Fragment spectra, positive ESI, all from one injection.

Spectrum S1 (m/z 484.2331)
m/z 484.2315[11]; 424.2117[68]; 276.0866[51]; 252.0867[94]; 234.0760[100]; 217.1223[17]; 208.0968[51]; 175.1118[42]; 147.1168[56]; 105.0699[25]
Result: Ion formula C27H34NO7+; adduct and structure open. Confidence 0.94. Retention time: 6.8 min.
Assigned peaks: 484.2315 C27H34NO7+ (precursor); 424.2117 C25H30NO5+ (loss of C2H4O2); 276.0866 C14H14NO5+; 252.0867 C12H14NO5+; 234.0760 C12H12NO4+; 217.1223 C14H17O2+; 208.0968 C11H14NO3+; 175.1118 C12H15O+; 147.1168 C11H15+; 105.0699 C8H9+

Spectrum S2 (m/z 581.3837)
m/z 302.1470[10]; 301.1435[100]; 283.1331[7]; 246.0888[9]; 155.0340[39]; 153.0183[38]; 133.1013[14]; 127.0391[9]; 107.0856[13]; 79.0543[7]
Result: Tentative composition C36H53O6+. Confidence 0.81. Retention time: 9.4 min.
Assigned peaks: 301.1435 C18H21O4+; 283.1331 C18H19O3+; 155.0340 C7H7O4+; 153.0183 C7H5O4+; 133.1013 C10H13+; 127.0391 C6H7O3+; 107.0856 C8H11+; 79.0543 C6H7+

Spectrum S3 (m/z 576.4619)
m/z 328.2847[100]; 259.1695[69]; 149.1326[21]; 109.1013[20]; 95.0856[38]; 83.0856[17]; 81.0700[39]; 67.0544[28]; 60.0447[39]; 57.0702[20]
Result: Tentative composition C35H62NO5+. Confidence 0.84. Retention time: 8.7 min.
Assigned peaks: 328.2847 C19H38NO3+; 259.1695 C17H23O2+; 149.1326 C11H17+; 109.1013 C8H13+; 95.0856 C7H11+; 83.0856 C6H11+; 81.0700 C6H9+; 67.0544 C5H7+; 60.0447 C2H6NO+; 57.0702 C4H9+

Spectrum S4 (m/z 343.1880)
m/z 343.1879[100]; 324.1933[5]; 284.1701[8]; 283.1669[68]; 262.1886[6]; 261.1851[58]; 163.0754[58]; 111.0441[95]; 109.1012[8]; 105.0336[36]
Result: Likely formula C19H28O4 ([M+Na]+, ion C19H28NaO4+). Confidence 0.97. Retention time: 6.8 min.
Assigned peaks: 343.1879 C19H28NaO4+ (precursor); 283.1669 C17H24NaO2+ (loss of C2H4O2); 261.1851 C17H25O2+ (loss of C2H3NaO2); 163.0754 C10H11O2+ (loss of C9H17NaO2); 111.0441 C6H7O2+; 109.1012 C8H13+; 105.0336 C7H5O+

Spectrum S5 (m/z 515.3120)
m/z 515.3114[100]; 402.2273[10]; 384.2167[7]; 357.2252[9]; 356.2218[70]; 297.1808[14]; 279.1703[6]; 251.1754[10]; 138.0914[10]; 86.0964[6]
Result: Tentative composition C29H43N2O6+. Likely class: Carboxylic acids and derivatives. Confidence 0.82. Retention time: 6.7 min.
Assigned peaks: 515.3114 C29H43N2O6+ (precursor); 402.2273 C23H32NO5+ (loss of C6H11NO); 384.2167 C23H30NO4+ (loss of C6H13NO2); 356.2218 C22H30NO3+ (loss of C7H13NO3); 297.1808 C15H25N2O4+; 279.1703 C15H23N2O3+; 251.1754 C14H23N2O2+; 138.0914 C8H12NO+; 86.0964 C5H12N+

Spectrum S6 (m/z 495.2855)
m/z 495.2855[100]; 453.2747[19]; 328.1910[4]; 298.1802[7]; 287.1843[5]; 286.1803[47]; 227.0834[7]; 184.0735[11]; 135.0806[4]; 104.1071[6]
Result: Ion formula C29H39N2O5+; adduct and structure open. Confidence 0.94. Retention time: 6.6 min.
Assigned peaks: 495.2855 C29H39N2O5+ (precursor); 453.2747 C27H37N2O4+ (loss of C2H2O); 328.1910 C20H26NO3+ (loss of C9H13NO2); 298.1802 C19H24NO2+ (loss of C10H15NO3); 286.1803 C18H24NO2+; 184.0735 C9H12O4+•; 135.0806 C9H11O+; 104.1071 C5H14NO+

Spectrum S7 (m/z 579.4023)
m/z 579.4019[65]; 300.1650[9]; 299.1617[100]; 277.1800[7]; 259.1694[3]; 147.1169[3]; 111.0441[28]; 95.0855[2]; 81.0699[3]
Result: Likely formula C35H56O5 ([M+Na]+, ion C35H56NaO5+). This ion alone may not settle the call. Confidence 0.91. Retention time: 9.2 min.
Assigned peaks: 579.4019 C35H56NaO5+ (precursor); 299.1617 C17H24NaO3+; 277.1800 C17H25O3+; 111.0441 C6H7O2+

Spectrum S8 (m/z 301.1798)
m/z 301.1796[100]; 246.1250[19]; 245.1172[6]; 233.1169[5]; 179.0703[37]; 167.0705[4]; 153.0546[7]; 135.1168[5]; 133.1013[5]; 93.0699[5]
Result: Ion formula C19H25O3+; adduct and structure open. Confidence 1.00. Retention time: 6.9 min.
Assigned peaks: 301.1796 C19H25O3+ (precursor); 246.1250 C15H18O3+•; 245.1172 C15H17O3+ (loss of C4H8); 233.1169 C14H17O3+ (loss of C5H8); 179.0703 C10H11O3+ (loss of C9H14); 167.0705 C9H11O3+ (loss of C10H14); 153.0546 C8H9O3+ (loss of C11H16); 135.1168 C10H15+ (loss of C9H10O3); 133.1013 C10H13+ (loss of C9H12O3); 93.0699 C7H9+

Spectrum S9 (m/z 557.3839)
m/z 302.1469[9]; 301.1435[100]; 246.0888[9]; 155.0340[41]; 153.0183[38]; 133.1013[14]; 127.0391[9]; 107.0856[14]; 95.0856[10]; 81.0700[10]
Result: Likely formula C34H52O6 ([M+H]+, ion C34H53O6+). Confidence 0.93. Retention time: 9.7 min.
Assigned peaks: 301.1435 C18H21O4+; 155.0340 C7H7O4+; 153.0183 C7H5O4+; 133.1013 C10H13+; 127.0391 C6H7O3+; 107.0856 C8H11+; 95.0856 C7H11+; 81.0700 C6H9+

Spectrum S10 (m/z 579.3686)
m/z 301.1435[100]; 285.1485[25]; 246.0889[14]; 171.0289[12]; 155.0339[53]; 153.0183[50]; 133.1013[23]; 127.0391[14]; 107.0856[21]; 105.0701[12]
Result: Tentative composition C36H51O6+. Confidence 0.79. Retention time: 9.1 min.
Assigned peaks: 301.1435 C18H21O4+; 285.1485 C18H21O3+; 246.0889 C14H14O4+•; 171.0289 C7H7O5+; 155.0339 C7H7O4+; 153.0183 C7H5O4+; 133.1013 C10H13+; 127.0391 C6H7O3+; 107.0856 C8H11+; 105.0701 C8H9+

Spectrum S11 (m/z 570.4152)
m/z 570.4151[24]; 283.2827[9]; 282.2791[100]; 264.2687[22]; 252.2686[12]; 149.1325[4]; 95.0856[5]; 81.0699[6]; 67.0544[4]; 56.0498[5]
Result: Ion formula C35H56NO5+; adduct and structure open. Confidence 0.94. Retention time: 9.2 min.
Assigned peaks: 570.4151 C35H56NO5+ (precursor); 282.2791 C18H36NO+; 264.2687 C18H34N+; 252.2686 C17H34N+; 95.0856 C7H11+; 81.0699 C6H9+; 67.0544 C5H7+; 56.0498 C3H6N+

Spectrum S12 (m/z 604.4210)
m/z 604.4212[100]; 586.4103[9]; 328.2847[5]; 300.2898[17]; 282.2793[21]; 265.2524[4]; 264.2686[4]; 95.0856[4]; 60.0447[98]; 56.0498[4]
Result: Tentative composition C35H58NO7+. Confidence 0.61. Retention time: 7.4 min.
Assigned peaks: 604.4212 C35H58NO7+ (precursor); 586.4103 C35H56NO6+ (loss of H2O); 328.2847 C19H38NO3+; 300.2898 C18H38NO2+; 282.2793 C18H36NO+; 264.2686 C18H34N+; 60.0447 C2H6NO+; 56.0498 C3H6N+

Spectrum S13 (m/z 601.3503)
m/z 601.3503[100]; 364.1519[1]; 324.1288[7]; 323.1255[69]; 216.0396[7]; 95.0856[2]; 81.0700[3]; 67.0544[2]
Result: Likely formula C36H50O6 ([M+Na]+, ion C36H50NaO6+). Confidence 0.98. Retention time: 9.1 min.
Assigned peaks: 601.3503 C36H50NaO6+ (precursor); 323.1255 C18H20NaO4+

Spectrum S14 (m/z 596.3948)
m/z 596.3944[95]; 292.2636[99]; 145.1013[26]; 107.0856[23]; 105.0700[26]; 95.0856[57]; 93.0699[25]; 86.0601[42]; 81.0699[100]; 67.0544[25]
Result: Ion formula C36H54NO6+; adduct and structure open. Confidence 0.92. Retention time: 7.3 min.
Assigned peaks: 596.3944 C36H54NO6+ (precursor); 292.2636 C19H34NO+; 145.1013 C11H13+; 107.0856 C8H11+; 105.0700 C8H9+; 95.0856 C7H11+; 93.0699 C7H9+; 86.0601 C4H8NO+; 81.0699 C6H9+; 67.0544 C5H7+

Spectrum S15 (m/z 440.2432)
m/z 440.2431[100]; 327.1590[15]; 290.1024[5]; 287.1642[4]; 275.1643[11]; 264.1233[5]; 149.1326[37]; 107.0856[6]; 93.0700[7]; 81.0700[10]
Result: Tentative composition C26H34NO5+. Confidence 0.65. Retention time: 10.1 min.
Assigned peaks: 440.2431 C26H34NO5+ (precursor); 327.1590 C20H23O4+ (loss of C6H11NO); 290.1024 C15H16NO5+ (loss of C11H18); 287.1642 C18H23O3+ (loss of C8H11NO2); 275.1643 C17H23O3+ (loss of C9H11NO2); 264.1233 C14H18NO4+ (loss of C12H16O); 149.1326 C11H17+; 107.0856 C8H11+; 93.0700 C7H9+; 81.0700 C6H9+

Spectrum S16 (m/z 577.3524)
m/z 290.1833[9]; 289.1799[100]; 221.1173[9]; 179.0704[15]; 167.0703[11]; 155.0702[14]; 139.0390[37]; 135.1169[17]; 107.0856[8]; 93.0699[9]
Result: Ion formula C36H49O6+; adduct and structure open. Likely class: Pyrans. Confidence 0.94. Retention time: 7.0 min.
Assigned peaks: 289.1799 C18H25O3+; 221.1173 C13H17O3+; 179.0704 C10H11O3+; 167.0703 C9H11O3+; 155.0702 C8H11O3+; 139.0390 C7H7O3+; 135.1169 C10H15+; 107.0856 C8H11+; 93.0699 C7H9+

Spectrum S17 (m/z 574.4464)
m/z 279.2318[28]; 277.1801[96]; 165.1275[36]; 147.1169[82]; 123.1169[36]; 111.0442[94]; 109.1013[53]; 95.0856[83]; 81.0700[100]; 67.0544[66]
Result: Likely formula C35H56O5 ([M+NH4]+, ion C35H60NO5+). Confidence 0.98. Retention time: 9.2 min.
Assigned peaks: 279.2318 C18H31O2+; 277.1801 C17H25O3+; 165.1275 C11H17O+; 147.1169 C11H15+; 123.1169 C9H15+; 111.0442 C6H7O2+; 109.1013 C8H13+; 95.0856 C7H11+; 81.0700 C6H9+; 67.0544 C5H7+

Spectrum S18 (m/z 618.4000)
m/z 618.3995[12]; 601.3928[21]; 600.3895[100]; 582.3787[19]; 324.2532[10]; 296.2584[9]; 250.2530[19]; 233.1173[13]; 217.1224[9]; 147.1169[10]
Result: Tentative composition C35H56NO8+. Confidence 0.82. Retention time: 6.4 min.
Assigned peaks: 618.3995 C35H56NO8+ (precursor); 600.3895 C35H54NO7+ (loss of H2O); 582.3787 C35H52NO6+ (loss of 2 H2O); 324.2532 C19H34NO3+; 296.2584 C18H34NO2+; 250.2530 C17H32N+; 233.1173 C14H17O3+; 217.1224 C14H17O2+; 147.1169 C11H15+

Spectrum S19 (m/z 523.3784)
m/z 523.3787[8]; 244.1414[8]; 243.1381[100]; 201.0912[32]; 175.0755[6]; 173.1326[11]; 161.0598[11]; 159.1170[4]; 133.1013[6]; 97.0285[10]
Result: Tentative composition C34H51O4+. Confidence 0.85. Retention time: 9.6 min.
Assigned peaks: 523.3787 C34H51O4+ (precursor); 243.1381 C16H19O2+; 201.0912 C13H13O2+; 175.0755 C11H11O2+; 173.1326 C13H17+; 161.0598 C10H9O2+; 159.1170 C12H15+; 133.1013 C10H13+; 97.0285 C5H5O2+

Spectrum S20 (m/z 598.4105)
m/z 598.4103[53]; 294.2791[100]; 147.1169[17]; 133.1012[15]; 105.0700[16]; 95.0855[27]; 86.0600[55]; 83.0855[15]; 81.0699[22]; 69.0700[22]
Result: Ion formula C36H56NO6+; adduct and structure open. Confidence 0.94. Retention time: 7.6 min.
Assigned peaks: 598.4103 C36H56NO6+ (precursor); 294.2791 C19H36NO+; 147.1169 C11H15+; 133.1012 C10H13+; 105.0700 C8H9+; 95.0855 C7H11+; 86.0600 C4H8NO+; 83.0855 C6H11+; 81.0699 C6H9+; 69.0700 C5H9+

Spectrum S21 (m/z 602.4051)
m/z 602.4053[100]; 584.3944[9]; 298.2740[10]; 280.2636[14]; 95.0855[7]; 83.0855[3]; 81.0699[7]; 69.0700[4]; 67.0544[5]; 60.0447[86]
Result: Tentative composition C35H56NO7+. Confidence 0.81. Retention time: 7.0 min.
Assigned peaks: 602.4053 C35H56NO7+ (precursor); 584.3944 C35H54NO6+ (loss of H2O); 298.2740 C18H36NO2+; 280.2636 C18H34NO+; 95.0855 C7H11+; 83.0855 C6H11+; 81.0699 C6H9+; 69.0700 C5H9+; 67.0544 C5H7+; 60.0447 C2H6NO+

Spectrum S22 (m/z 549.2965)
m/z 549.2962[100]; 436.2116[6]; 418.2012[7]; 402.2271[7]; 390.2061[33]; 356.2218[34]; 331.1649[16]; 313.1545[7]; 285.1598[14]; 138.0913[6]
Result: Best formula C32H40N2O6 as [M+H]+; not identified further. Retention time: 6.8 min.
Assigned peaks: 549.2962 C32H41N2O6+ (precursor); 436.2116 C26H30NO5+ (loss of C6H11NO); 418.2012 C26H28NO4+ (loss of C6H13NO2); 402.2271 C23H32NO5+ (loss of C9H9NO); 390.2061 C25H28NO3+ (loss of C7H13NO3); 356.2218 C22H30NO3+ (loss of C10H11NO3); 331.1649 C18H23N2O4+; 313.1545 C18H21N2O3+; 285.1598 C17H21N2O2+; 138.0913 C8H12NO+

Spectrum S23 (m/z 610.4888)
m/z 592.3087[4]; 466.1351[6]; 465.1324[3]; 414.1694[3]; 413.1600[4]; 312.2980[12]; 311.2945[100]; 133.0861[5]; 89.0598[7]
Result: Likely formula C32H64O9 ([M+NH4]+, ion C32H68NO9+). Confidence 0.97. Retention time: 9.0 min.
Assigned peaks: 311.2945 C20H39O2+
Ranked candidates for C32H64O9 [M+NH4]+: CCCCCCCCCCCCCCCCCC(=O)OCCOCCOCCOCCOCCOCCOCCO: 0.49; none of these: 0.51

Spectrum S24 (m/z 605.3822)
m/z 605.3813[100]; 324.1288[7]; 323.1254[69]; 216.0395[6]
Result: Likely formula C36H54O6 ([M+Na]+, ion C36H54NaO6+). Confidence 0.98. Retention time: 9.8 min.
Assigned peaks: 605.3813 C36H54NaO6+ (precursor); 323.1254 C18H20NaO4+
Ranked candidates for C36H54O6 [M+Na]+: CCCCCCCCC=CCCCCCCCC(=O)OC1C=CCC(C)OC(=O)c2c(O)cc(O)cc2C=CCCC1 (in silico): 0.09; CCCCCCCCC=CCCCCCCCC(=O)OC(C)CC=CCCCCc1cc2cc(O)cc(O)c2c(=O)o1 (in silico): 0.03; none of these: 0.88

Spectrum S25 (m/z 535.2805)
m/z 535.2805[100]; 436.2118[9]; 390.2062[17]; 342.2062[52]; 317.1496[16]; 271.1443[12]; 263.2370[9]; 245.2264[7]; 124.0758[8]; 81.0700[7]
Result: Tentative composition C31H39N2O6+. Confidence 0.82. Retention time: 6.5 min.
Assigned peaks: 535.2805 C31H39N2O6+ (precursor); 436.2118 C26H30NO5+ (loss of C5H9NO); 390.2062 C25H28NO3+ (loss of C6H11NO3); 342.2062 C21H28NO3+ (loss of C10H11NO3); 317.1496 C17H21N2O4+; 271.1443 C16H19N2O2+; 263.2370 C18H31O+; 245.2264 C18H29+; 124.0758 C7H10NO+; 81.0700 C6H9+

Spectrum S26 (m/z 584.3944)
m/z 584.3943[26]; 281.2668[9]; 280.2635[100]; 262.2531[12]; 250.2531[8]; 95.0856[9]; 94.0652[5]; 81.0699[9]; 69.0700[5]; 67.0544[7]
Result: Ion formula C35H54NO6+; adduct and structure open. Confidence 0.98. Retention time: 7.3 min.
Assigned peaks: 584.3943 C35H54NO6+ (precursor); 280.2635 C18H34NO+; 262.2531 C18H32N+; 250.2531 C17H32N+; 95.0856 C7H11+; 94.0652 C6H8N+; 81.0699 C6H9+; 69.0700 C5H9+; 67.0544 C5H7+

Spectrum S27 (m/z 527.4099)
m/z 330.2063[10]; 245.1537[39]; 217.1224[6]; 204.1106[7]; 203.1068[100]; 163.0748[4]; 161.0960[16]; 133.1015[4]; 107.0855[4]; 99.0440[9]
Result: Ion formula C34H55O4+; adduct and structure open. Confidence 0.93. Retention time: 10.2 min.
Assigned peaks: 245.1537 C16H21O2+; 217.1224 C14H17O2+; 203.1068 C13H15O2+; 163.0748 C10H11O2+; 161.0960 C11H13O+; 107.0855 C8H11+; 99.0440 C5H7O2+

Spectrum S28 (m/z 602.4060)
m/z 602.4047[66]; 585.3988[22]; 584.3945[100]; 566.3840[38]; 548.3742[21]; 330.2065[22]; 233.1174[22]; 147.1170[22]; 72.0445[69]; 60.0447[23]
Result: Ion formula C35H56NO7+; adduct and structure open. Confidence 0.96. Retention time: 7.8 min.
Assigned peaks: 602.4047 C35H56NO7+ (precursor); 584.3945 C35H54NO6+ (loss of H2O); 566.3840 C35H52NO5+ (loss of 2 H2O); 548.3742 C35H50NO4+ (loss of 3 H2O); 330.2065 C20H28NO3+; 233.1174 C14H17O3+; 147.1170 C11H15+; 72.0445 C3H6NO+; 60.0447 C2H6NO+

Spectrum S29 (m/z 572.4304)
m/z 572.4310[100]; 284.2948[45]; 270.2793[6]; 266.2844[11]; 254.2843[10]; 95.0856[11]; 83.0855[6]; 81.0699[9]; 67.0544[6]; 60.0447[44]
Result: Tentative composition C35H58NO5+. Confidence 0.74. Retention time: 9.4 min.
Assigned peaks: 572.4310 C35H58NO5+ (precursor); 284.2948 C18H38NO+; 270.2793 C17H36NO+; 266.2844 C18H36N+; 254.2843 C17H36N+; 95.0856 C7H11+; 83.0855 C6H11+; 81.0699 C6H9+; 67.0544 C5H7+; 60.0447 C2H6NO+

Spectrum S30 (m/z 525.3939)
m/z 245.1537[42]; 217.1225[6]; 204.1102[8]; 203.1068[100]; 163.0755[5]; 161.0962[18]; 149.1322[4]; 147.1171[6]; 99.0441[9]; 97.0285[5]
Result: Ion formula C34H53O4+; adduct and structure open. Confidence 0.95. Retention time: 9.9 min.
Assigned peaks: 245.1537 C16H21O2+; 217.1225 C14H17O2+; 203.1068 C13H15O2+; 163.0755 C10H11O2+; 161.0962 C11H13O+; 149.1322 C11H17+; 147.1171 C11H15+; 99.0441 C5H7O2+; 97.0285 C5H5O2+

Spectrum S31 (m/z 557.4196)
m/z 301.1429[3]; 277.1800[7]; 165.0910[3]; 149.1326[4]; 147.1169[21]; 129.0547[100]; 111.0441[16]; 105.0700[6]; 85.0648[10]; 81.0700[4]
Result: Tentative composition C35H57O5+. Confidence 0.82. Retention time: 9.6 min.
Assigned peaks: 277.1800 C17H25O3+; 147.1169 C11H15+; 129.0547 C6H9O3+; 111.0441 C6H7O2+; 105.0700 C8H9+; 85.0648 C5H9O+

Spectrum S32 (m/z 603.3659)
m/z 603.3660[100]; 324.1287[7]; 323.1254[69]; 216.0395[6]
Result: Likely formula C36H52O6 ([M+Na]+, ion C36H52NaO6+). Confidence 0.98. Retention time: 9.4 min.
Assigned peaks: 603.3660 C36H52NaO6+ (precursor); 323.1254 C18H20NaO4+
Ranked candidates for C36H52O6 [M+Na]+: CCCCCC=CCC=CCCCCCCCC(=O)Oc1cc(OC)c2c(c1C=O)OC(C)(CC(=O)C=C(C)C)CC2: 0.04; CCCCCC=CCC=CCCCCCCCC(=O)Oc1cc(O)cc2c1C(=O)OC(C)CCCC(=O)CCCC=C2 (in silico): 0.04; CCCCCC=CCC=CCCCCCCCC(=O)Oc1cc(O)c2c(c1)C=CCCCC(=O)CCCC(C)OC2=O (in silico): 0.04; none of these: 0.88

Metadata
Sample origin: Alternaria
MS platform: Q Exactive
Study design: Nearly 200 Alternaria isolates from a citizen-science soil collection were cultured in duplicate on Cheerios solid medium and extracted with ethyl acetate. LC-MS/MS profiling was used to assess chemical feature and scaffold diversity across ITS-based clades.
This injection: material: fungal culture extract; extract: ethyl acetate; method: C18 reverse phase, positive ESI, Q Exactive; time: 3 weeks
Project: Chemical and Genetic Fungal Diversity
